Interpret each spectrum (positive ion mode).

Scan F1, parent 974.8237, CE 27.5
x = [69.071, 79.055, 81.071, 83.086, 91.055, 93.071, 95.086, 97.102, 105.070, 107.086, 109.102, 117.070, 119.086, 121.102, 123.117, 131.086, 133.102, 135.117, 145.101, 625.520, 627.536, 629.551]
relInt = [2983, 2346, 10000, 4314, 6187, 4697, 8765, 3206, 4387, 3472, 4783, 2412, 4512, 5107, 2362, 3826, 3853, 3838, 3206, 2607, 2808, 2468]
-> Level 3: TG 60:9 | C63H104O6 | [M+NH4]+. Retention 19.8 min.
Fragment ions: 69.071 C5H9+; 79.055 C6H7+; 81.071 C6H9+; 83.086 C6H11+; 91.055 C7H7+; 93.071 C7H9+; 95.086 C7H11+; 97.102 C7H13+; 105.070 C8H9+; 107.086 C8H11+; 109.102 C8H13+; 117.070 C9H9+; 119.086 C9H11+; 131.086 C10H11+; 133.102 C10H13+; 145.101 C11H13+; 625.520 C41H69O4+; 627.536 C41H71O4+; 629.551 C41H73O4+

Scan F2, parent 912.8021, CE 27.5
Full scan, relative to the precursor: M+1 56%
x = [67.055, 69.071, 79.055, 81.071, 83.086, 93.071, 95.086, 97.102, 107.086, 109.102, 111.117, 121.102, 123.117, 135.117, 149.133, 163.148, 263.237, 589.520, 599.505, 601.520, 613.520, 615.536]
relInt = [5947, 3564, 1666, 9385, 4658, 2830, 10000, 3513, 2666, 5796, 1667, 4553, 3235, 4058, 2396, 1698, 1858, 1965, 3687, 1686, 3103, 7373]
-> triacylglycerol; TG 55:5; C58H102O6; [M+NH4]+. Retention 20.1 min.
Fragment ions: 67.055 C5H7+; 69.071 C5H9+; 79.055 C6H7+; 81.071 C6H9+; 83.086 C6H11+; 93.071 C7H9+; 95.086 C7H11+; 97.102 C7H13+; 107.086 C8H11+; 109.102 C8H13+; 111.117 C8H15+; 163.148 C12H19+; 263.237 C18H31O+; 589.520 C38H69O4+; 599.505 C39H67O4+; 601.520 C39H69O4+; 613.520 C40H69O4+; 615.536 C40H71O4+

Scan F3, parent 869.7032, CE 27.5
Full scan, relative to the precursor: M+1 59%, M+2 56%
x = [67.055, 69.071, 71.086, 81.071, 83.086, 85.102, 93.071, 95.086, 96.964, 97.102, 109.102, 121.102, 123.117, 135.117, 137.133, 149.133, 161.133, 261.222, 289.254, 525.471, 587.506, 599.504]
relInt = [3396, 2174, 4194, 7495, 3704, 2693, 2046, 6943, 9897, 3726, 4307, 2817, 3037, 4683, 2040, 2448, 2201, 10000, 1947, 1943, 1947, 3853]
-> Ion formula probably C53H98KO6+. Retention 20.4 min.
Fragment ions: 67.055 C5H7+; 69.071 C5H9+; 71.086 C5H11+; 81.071 C6H9+; 83.086 C6H11+; 85.102 C6H13+; 93.071 C7H9+; 95.086 C7H11+; 97.102 C7H13+; 109.102 C8H13+; 161.133 C12H17+; 261.222 C18H29O+; 289.254 C20H33O+; 525.471 C36H61O2+; 587.506 C38H67O4+; 599.504 C39H67O4+

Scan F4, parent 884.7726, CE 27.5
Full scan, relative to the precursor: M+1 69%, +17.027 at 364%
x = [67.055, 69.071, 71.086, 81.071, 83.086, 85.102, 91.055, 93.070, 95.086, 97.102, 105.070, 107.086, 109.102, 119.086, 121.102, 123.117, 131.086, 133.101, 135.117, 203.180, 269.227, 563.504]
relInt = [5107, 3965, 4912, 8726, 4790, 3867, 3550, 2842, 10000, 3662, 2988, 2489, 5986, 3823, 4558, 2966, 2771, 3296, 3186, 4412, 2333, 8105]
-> Level 3: TG 53:5 | C56H98O6 | [M+NH4]+. Retention 19.9 min.
Fragment ions: 67.055 C5H7+; 69.071 C5H9+; 71.086 C5H11+; 81.071 C6H9+; 83.086 C6H11+; 85.102 C6H13+; 91.055 C7H7+; 93.070 C7H9+; 95.086 C7H11+; 97.102 C7H13+; 105.070 C8H9+; 107.086 C8H11+; 109.102 C8H13+; 119.086 C9H11+; 131.086 C10H11+; 133.101 C10H13+; 203.180 C15H23+; 269.227 C20H29+; 563.504 C36H67O4+

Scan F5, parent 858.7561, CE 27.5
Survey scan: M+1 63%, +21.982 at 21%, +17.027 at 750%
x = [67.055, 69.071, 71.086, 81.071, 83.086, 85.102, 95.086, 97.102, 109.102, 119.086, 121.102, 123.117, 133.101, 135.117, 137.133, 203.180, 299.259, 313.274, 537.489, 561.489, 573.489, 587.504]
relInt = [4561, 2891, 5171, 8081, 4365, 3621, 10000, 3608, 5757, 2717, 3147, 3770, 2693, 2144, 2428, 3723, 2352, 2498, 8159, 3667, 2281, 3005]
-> [M+NH4]+ of TG 51:4, C54H96O6 (rule-based lipid annotation). Only the total of carbons and double bonds is known. Retention 20.0 min.
Fragment ions: 67.055 C5H7+; 69.071 C5H9+; 71.086 C5H11+; 81.071 C6H9+; 83.086 C6H11+; 85.102 C6H13+; 95.086 C7H11+; 97.102 C7H13+; 109.102 C8H13+; 119.086 C9H11+; 133.101 C10H13+; 203.180 C15H23+; 299.259 C18H35O3+; 537.489 C34H65O4+; 561.489 C36H65O4+; 573.489 C37H65O4+; 587.504 C38H67O4+

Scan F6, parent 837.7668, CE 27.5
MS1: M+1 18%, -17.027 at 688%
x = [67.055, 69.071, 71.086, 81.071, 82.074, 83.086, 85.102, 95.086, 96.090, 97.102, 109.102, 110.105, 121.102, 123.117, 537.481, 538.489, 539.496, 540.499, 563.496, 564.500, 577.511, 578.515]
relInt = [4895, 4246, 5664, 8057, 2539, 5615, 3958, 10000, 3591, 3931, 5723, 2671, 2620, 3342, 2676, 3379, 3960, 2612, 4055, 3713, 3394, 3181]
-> Ion formula C51H101N2O6+; adduct and structure open. Another ion of the same compound would help confirm this. Retention 20.2 min.
Fragment ions: 67.055 C5H7+; 69.071 C5H9+; 71.086 C5H11+; 81.071 C6H9+; 83.086 C6H11+; 85.102 C6H13+; 95.086 C7H11+; 97.102 C7H13+; 109.102 C8H13+; 564.500 C35H66NO4+; 577.511 C36H67NO4+•

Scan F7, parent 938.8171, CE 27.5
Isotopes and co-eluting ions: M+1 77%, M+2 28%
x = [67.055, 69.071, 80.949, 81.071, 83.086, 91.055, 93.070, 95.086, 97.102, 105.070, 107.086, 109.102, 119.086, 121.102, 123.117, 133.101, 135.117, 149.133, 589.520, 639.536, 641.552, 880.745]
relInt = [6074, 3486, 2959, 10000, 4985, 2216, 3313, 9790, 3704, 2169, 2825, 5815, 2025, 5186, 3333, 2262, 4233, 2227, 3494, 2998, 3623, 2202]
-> Ion formula C60H108NO6+; adduct and structure open. Likely class: Glycerolipids. Retention 20.3 min.
Fragment ions: 67.055 C5H7+; 69.071 C5H9+; 81.071 C6H9+; 83.086 C6H11+; 91.055 C7H7+; 93.070 C7H9+; 95.086 C7H11+; 97.102 C7H13+; 105.070 C8H9+; 107.086 C8H11+; 109.102 C8H13+; 119.086 C9H11+; 133.101 C10H13+; 589.520 C38H69O4+; 639.536 C42H71O4+; 641.552 C42H73O4+; 880.745 C56H98NO6+

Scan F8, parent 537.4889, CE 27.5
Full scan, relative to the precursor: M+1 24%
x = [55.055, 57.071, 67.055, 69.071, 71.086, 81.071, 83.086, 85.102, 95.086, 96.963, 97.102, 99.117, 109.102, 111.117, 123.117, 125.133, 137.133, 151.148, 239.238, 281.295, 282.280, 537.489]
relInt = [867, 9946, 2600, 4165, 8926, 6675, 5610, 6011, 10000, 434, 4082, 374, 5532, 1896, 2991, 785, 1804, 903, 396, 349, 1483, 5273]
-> Ion formula C34H65O4+; adduct and structure open. Possibly an in-source product of F5. Retention 20.0 min.
Fragment ions: 55.055 C4H7+; 57.071 C4H9+; 67.055 C5H7+; 69.071 C5H9+; 71.086 C5H11+; 81.071 C6H9+; 83.086 C6H11+; 85.102 C6H13+; 95.086 C7H11+; 97.102 C7H13+; 109.102 C8H13+; 111.117 C8H15+; 125.133 C9H17+; 151.148 C11H19+; 537.489 C34H65O4+ (precursor)

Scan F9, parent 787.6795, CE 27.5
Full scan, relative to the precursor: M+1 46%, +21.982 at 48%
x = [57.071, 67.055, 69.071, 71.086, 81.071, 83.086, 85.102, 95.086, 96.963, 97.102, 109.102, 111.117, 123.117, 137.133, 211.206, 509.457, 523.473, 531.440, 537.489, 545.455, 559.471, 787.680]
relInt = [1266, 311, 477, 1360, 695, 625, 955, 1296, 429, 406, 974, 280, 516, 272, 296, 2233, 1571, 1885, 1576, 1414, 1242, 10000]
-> Ion formula probably C48H92NaO6+. Retention 20.3 min.
Fragment ions: 57.071 C4H9+; 67.055 C5H7+; 69.071 C5H9+; 71.086 C5H11+; 81.071 C6H9+; 83.086 C6H11+; 85.102 C6H13+; 95.086 C7H11+; 97.102 C7H13+; 109.102 C8H13+; 111.117 C8H15+; 211.206 C14H27O+; 531.440 C32H60NaO4+; 545.455 C33H62NaO4+; 559.471 C34H64NaO4+; 787.680 C48H92NaO6+ (precursor)

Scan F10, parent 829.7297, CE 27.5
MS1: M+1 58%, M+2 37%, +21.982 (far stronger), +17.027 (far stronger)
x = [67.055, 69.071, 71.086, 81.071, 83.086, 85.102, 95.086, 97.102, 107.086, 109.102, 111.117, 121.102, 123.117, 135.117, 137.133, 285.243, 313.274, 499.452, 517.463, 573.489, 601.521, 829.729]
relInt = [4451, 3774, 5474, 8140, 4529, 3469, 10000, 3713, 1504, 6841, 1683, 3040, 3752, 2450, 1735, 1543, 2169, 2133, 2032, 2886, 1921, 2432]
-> Ion formula probably C53H97O6+. Retention 19.7 min.
Fragment ions: 67.055 C5H7+; 69.071 C5H9+; 71.086 C5H11+; 81.071 C6H9+; 83.086 C6H11+; 85.102 C6H13+; 95.086 C7H11+; 97.102 C7H13+; 107.086 C8H11+; 109.102 C8H13+; 111.117 C8H15+; 285.243 C17H33O3+; 313.274 C19H37O3+; 499.452 C34H59O2+; 517.463 C34H61O3+; 573.489 C37H65O4+; 601.521 C39H69O4+; 829.729 C53H97O6+ (precursor)

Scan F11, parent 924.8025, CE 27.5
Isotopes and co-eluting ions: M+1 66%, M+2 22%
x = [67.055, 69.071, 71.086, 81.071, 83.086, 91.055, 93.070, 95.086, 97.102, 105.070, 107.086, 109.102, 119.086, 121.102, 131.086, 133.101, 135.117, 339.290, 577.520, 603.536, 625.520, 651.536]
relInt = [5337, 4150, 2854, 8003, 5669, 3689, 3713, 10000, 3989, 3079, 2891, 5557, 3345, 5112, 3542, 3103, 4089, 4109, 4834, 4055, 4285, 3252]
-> triacylglycerol; TG 56:6; C59H102O6; [M+NH4]+. Retention 20.2 min.
Fragment ions: 67.055 C5H7+; 69.071 C5H9+; 71.086 C5H11+; 81.071 C6H9+; 83.086 C6H11+; 91.055 C7H7+; 93.070 C7H9+; 95.086 C7H11+; 97.102 C7H13+; 105.070 C8H9+; 107.086 C8H11+; 109.102 C8H13+; 119.086 C9H11+; 131.086 C10H11+; 133.101 C10H13+; 339.290 C21H39O3+; 577.520 C37H69O4+; 603.536 C39H71O4+; 625.520 C41H69O4+; 651.536 C43H71O4+

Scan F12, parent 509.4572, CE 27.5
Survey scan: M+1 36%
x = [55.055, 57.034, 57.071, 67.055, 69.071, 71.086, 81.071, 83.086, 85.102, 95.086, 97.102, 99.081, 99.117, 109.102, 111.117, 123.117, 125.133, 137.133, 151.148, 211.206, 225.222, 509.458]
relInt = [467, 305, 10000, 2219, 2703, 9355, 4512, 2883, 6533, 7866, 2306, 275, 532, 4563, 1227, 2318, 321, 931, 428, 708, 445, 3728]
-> Ion formula probably C32H61O4+. Retention 20.2 min.
Fragment ions: 55.055 C4H7+; 57.071 C4H9+; 67.055 C5H7+; 69.071 C5H9+; 71.086 C5H11+; 81.071 C6H9+; 83.086 C6H11+; 85.102 C6H13+; 95.086 C7H11+; 97.102 C7H13+; 99.117 C7H15+; 109.102 C8H13+; 111.117 C8H15+; 151.148 C11H19+; 211.206 C14H27O+; 225.222 C15H29O+; 509.458 C32H61O4+ (precursor)

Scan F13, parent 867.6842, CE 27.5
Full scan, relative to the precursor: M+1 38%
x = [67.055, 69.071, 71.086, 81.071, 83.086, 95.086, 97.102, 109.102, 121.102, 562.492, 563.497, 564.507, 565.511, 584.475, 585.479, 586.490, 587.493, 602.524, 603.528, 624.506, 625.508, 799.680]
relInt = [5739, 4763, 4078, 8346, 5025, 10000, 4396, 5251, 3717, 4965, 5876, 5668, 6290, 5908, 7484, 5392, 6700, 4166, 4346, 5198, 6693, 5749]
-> Ion formula probably C53H96KO6+. Retention 20.1 min.
Fragment ions: 67.055 C5H7+; 69.071 C5H9+; 71.086 C5H11+; 81.071 C6H9+; 83.086 C6H11+; 95.086 C7H11+; 97.102 C7H13+; 109.102 C8H13+; 562.492 C38H67K+•; 563.497 C38H68K+; 564.507 C38H69K+•; 586.490 C40H67K+•; 602.524 C41H71K+•; 603.528 C41H72K+

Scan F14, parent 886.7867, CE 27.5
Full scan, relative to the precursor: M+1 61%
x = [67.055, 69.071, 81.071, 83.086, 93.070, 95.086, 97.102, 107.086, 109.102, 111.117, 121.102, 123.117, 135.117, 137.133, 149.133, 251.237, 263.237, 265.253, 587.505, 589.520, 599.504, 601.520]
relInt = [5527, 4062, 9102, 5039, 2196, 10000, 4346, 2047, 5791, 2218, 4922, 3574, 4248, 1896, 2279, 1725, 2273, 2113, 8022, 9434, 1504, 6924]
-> Level 3: TG 53:4 | C56H100O6 | [M+NH4]+. Sum composition; the individual chains are not resolved. Retention 20.0 min.
Fragment ions: 67.055 C5H7+; 69.071 C5H9+; 81.071 C6H9+; 83.086 C6H11+; 93.070 C7H9+; 95.086 C7H11+; 97.102 C7H13+; 107.086 C8H11+; 109.102 C8H13+; 111.117 C8H15+; 251.237 C17H31O+; 263.237 C18H31O+; 265.253 C18H33O+; 587.505 C38H67O4+; 589.520 C38H69O4+; 599.504 C39H67O4+; 601.520 C39H69O4+

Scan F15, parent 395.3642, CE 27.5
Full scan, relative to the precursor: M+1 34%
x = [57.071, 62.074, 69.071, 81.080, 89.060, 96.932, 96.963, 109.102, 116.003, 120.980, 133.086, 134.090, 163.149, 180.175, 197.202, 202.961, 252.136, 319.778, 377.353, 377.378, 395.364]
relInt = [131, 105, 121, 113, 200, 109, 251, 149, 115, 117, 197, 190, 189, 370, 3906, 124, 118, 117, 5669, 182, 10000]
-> Ion formula probably C24H47N2O2+. Retention 20.4 min.
Fragment ions: 180.175 C12H22N+; 197.202 C12H25N2+; 377.353 C24H45N2O+; 395.364 C24H47N2O2+ (precursor)

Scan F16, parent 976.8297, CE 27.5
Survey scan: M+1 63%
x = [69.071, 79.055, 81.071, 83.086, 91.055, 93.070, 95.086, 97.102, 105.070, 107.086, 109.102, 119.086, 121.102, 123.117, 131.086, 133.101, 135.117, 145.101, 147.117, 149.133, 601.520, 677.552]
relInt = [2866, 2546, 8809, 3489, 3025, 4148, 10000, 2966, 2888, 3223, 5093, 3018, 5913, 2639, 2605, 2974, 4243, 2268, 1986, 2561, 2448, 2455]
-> Ion C63H110NO6+, likely [M+NH4]+ of C63H106O6; structure open. Likely class: Glycerolipids. Retention 20.1 min.
Fragment ions: 69.071 C5H9+; 79.055 C6H7+; 81.071 C6H9+; 83.086 C6H11+; 91.055 C7H7+; 93.070 C7H9+; 95.086 C7H11+; 97.102 C7H13+; 105.070 C8H9+; 107.086 C8H11+; 109.102 C8H13+; 119.086 C9H11+; 131.086 C10H11+; 133.101 C10H13+; 145.101 C11H13+; 147.117 C11H15+; 601.520 C39H69O4+; 677.552 C45H73O4+

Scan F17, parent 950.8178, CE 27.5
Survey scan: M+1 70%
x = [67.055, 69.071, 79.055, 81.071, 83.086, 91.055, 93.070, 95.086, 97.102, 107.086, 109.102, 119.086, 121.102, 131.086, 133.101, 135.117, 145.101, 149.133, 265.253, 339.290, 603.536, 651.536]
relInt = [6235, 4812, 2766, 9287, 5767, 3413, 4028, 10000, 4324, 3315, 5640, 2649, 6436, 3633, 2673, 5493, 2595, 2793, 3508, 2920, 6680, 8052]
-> triacylglycerol; TG 58:7; C61H104O6; [M+NH4]+. Retention 20.1 min.
Fragment ions: 67.055 C5H7+; 69.071 C5H9+; 79.055 C6H7+; 81.071 C6H9+; 83.086 C6H11+; 91.055 C7H7+; 93.070 C7H9+; 95.086 C7H11+; 97.102 C7H13+; 107.086 C8H11+; 109.102 C8H13+; 119.086 C9H11+; 131.086 C10H11+; 133.101 C10H13+; 145.101 C11H13+; 265.253 C18H33O+; 603.536 C39H71O4+; 651.536 C43H71O4+

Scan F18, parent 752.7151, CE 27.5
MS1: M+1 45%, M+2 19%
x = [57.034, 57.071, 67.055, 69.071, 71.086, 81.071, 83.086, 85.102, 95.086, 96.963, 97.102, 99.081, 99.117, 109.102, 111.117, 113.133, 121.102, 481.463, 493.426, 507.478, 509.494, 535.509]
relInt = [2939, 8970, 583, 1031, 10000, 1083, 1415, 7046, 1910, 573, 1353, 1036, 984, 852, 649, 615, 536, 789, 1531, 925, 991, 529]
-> Ion formula probably C47H94NO5+. Retention 20.1 min.
Fragment ions: 57.034 C3H5O+; 57.071 C4H9+; 67.055 C5H7+; 69.071 C5H9+; 71.086 C5H11+; 81.071 C6H9+; 83.086 C6H11+; 85.102 C6H13+; 95.086 C7H11+; 97.102 C7H13+; 99.081 C6H11O+; 99.117 C7H15+; 109.102 C8H13+; 111.117 C8H15+; 113.133 C8H17+; 481.463 C31H61O3+; 509.494 C33H65O3+

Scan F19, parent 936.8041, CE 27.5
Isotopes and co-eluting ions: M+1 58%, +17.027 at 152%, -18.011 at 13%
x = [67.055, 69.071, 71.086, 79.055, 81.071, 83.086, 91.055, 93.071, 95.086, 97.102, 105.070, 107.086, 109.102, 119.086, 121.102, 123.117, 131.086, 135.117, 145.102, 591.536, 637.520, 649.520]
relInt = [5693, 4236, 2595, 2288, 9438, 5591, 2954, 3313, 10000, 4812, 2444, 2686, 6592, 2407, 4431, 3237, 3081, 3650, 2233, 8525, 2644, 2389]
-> Level 3: TG 57:7 | C60H102O6 | [M+NH4]+. Only the total of carbons and double bonds is known. Retention 20.1 min.
Fragment ions: 67.055 C5H7+; 69.071 C5H9+; 71.086 C5H11+; 79.055 C6H7+; 81.071 C6H9+; 83.086 C6H11+; 91.055 C7H7+; 93.071 C7H9+; 95.086 C7H11+; 97.102 C7H13+; 105.070 C8H9+; 107.086 C8H11+; 109.102 C8H13+; 119.086 C9H11+; 131.086 C10H11+; 145.102 C11H13+; 591.536 C38H71O4+; 637.520 C42H69O4+; 649.520 C43H69O4+

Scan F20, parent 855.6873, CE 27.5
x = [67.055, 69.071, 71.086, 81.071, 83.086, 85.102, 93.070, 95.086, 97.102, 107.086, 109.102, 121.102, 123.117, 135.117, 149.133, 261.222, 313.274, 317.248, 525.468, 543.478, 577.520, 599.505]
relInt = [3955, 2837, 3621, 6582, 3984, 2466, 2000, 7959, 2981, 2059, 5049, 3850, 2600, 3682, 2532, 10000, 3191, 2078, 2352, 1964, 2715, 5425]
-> Ion formula probably C52H96KO6+. Retention 20.0 min.
Fragment ions: 67.055 C5H7+; 69.071 C5H9+; 71.086 C5H11+; 81.071 C6H9+; 83.086 C6H11+; 85.102 C6H13+; 93.070 C7H9+; 95.086 C7H11+; 97.102 C7H13+; 107.086 C8H11+; 109.102 C8H13+; 261.222 C18H29O+; 317.248 C21H33O2+; 525.468 C36H61O2+; 543.478 C36H63O3+; 577.520 C37H69O4+; 599.505 C39H67O4+

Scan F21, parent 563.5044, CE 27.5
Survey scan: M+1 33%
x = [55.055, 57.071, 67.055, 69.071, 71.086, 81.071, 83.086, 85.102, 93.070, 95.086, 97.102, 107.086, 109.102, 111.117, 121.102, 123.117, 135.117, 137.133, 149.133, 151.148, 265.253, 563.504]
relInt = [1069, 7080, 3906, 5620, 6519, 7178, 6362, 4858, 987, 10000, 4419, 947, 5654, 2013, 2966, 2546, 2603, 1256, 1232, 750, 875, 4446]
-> Ion formula C36H67O4+; adduct and structure open. Likely class: Glycerolipids. Retention 20.1 min.
Fragment ions: 55.055 C4H7+; 57.071 C4H9+; 67.055 C5H7+; 69.071 C5H9+; 71.086 C5H11+; 81.071 C6H9+; 83.086 C6H11+; 85.102 C6H13+; 93.070 C7H9+; 95.086 C7H11+; 97.102 C7H13+; 107.086 C8H11+; 109.102 C8H13+; 111.117 C8H15+; 151.148 C11H19+; 265.253 C18H33O+; 563.504 C36H67O4+ (precursor)

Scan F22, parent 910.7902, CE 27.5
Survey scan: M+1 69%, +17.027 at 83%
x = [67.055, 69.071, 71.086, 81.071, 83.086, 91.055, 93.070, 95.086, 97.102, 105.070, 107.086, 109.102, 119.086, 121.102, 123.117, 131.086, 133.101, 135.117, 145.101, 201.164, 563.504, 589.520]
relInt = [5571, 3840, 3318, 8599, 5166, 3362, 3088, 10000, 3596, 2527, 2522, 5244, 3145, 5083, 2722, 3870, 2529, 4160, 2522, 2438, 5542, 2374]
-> Level 3: TG 55:6 | C58H100O6 | [M+NH4]+. Sum composition; the individual chains are not resolved. Retention 19.8 min.
Fragment ions: 67.055 C5H7+; 69.071 C5H9+; 71.086 C5H11+; 81.071 C6H9+; 83.086 C6H11+; 91.055 C7H7+; 93.070 C7H9+; 95.086 C7H11+; 97.102 C7H13+; 105.070 C8H9+; 107.086 C8H11+; 109.102 C8H13+; 119.086 C9H11+; 131.086 C10H11+; 133.101 C10H13+; 145.101 C11H13+; 201.164 C15H21+; 563.504 C36H67O4+; 589.520 C38H69O4+

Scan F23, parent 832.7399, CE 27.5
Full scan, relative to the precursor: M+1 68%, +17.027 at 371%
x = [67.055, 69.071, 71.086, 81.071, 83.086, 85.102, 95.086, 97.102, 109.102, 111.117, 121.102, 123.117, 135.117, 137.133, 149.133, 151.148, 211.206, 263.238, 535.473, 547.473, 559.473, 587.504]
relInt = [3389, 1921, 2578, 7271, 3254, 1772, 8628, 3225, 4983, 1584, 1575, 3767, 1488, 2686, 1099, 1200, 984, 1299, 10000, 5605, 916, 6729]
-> [M+NH4]+ of TG 49:3, C52H94O6 (rule-based lipid annotation). Only the total of carbons and double bonds is known. Retention 20.0 min.
Fragment ions: 67.055 C5H7+; 69.071 C5H9+; 71.086 C5H11+; 81.071 C6H9+; 83.086 C6H11+; 85.102 C6H13+; 95.086 C7H11+; 97.102 C7H13+; 109.102 C8H13+; 111.117 C8H15+; 151.148 C11H19+; 211.206 C14H27O+; 263.238 C18H31O+; 535.473 C34H63O4+; 547.473 C35H63O4+; 559.473 C36H63O4+; 587.504 C38H67O4+

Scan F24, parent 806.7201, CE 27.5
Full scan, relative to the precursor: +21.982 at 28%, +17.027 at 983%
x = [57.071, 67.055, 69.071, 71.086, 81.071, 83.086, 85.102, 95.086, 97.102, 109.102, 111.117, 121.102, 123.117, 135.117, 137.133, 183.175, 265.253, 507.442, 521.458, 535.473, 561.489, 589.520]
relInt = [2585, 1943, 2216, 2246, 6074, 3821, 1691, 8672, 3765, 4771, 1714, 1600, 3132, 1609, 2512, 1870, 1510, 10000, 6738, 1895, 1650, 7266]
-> Ion C50H96NO6+, likely [M+NH4]+ of C50H92O6; structure open. Retention 19.8 min.
Fragment ions: 57.071 C4H9+; 67.055 C5H7+; 69.071 C5H9+; 71.086 C5H11+; 81.071 C6H9+; 83.086 C6H11+; 85.102 C6H13+; 95.086 C7H11+; 97.102 C7H13+; 109.102 C8H13+; 111.117 C8H15+; 183.175 C12H23O+; 265.253 C18H33O+; 507.442 C32H59O4+; 521.458 C33H61O4+; 535.473 C34H63O4+; 561.489 C36H65O4+; 589.520 C38H69O4+

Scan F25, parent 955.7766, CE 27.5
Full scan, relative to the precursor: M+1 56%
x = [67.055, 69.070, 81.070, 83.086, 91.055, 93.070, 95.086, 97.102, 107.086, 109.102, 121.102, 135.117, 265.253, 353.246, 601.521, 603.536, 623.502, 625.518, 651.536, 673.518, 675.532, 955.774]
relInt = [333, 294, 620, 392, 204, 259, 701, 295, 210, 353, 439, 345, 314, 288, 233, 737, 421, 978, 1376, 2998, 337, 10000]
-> Ion formula probably C61H104NaO6+. Retention 20.1 min.
Fragment ions: 67.055 C5H7+; 69.070 C5H9+; 81.070 C6H9+; 83.086 C6H11+; 91.055 C7H7+; 93.070 C7H9+; 95.086 C7H11+; 97.102 C7H13+; 107.086 C8H11+; 109.102 C8H13+; 265.253 C18H33O+; 353.246 C22H34NaO2+; 623.502 C39H68NaO4+; 625.518 C39H70NaO4+; 673.518 C43H70NaO4+; 955.774 C61H104NaO6+ (precursor)

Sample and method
Organism: Homo sapiens
MS platform: Thermo Q Exactive Orbitrap
Preparation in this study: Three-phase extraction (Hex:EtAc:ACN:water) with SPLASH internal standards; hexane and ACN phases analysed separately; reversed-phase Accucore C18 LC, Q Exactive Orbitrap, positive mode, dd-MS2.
This injection: extract: hexane phase (neutral lipids); clinical group: healthy; material: adipose tissue; chromatography: Reversed phase; Thermo Accucore C18 (150 x 2.1mm,2.6um); extraction phase: HEX
Project: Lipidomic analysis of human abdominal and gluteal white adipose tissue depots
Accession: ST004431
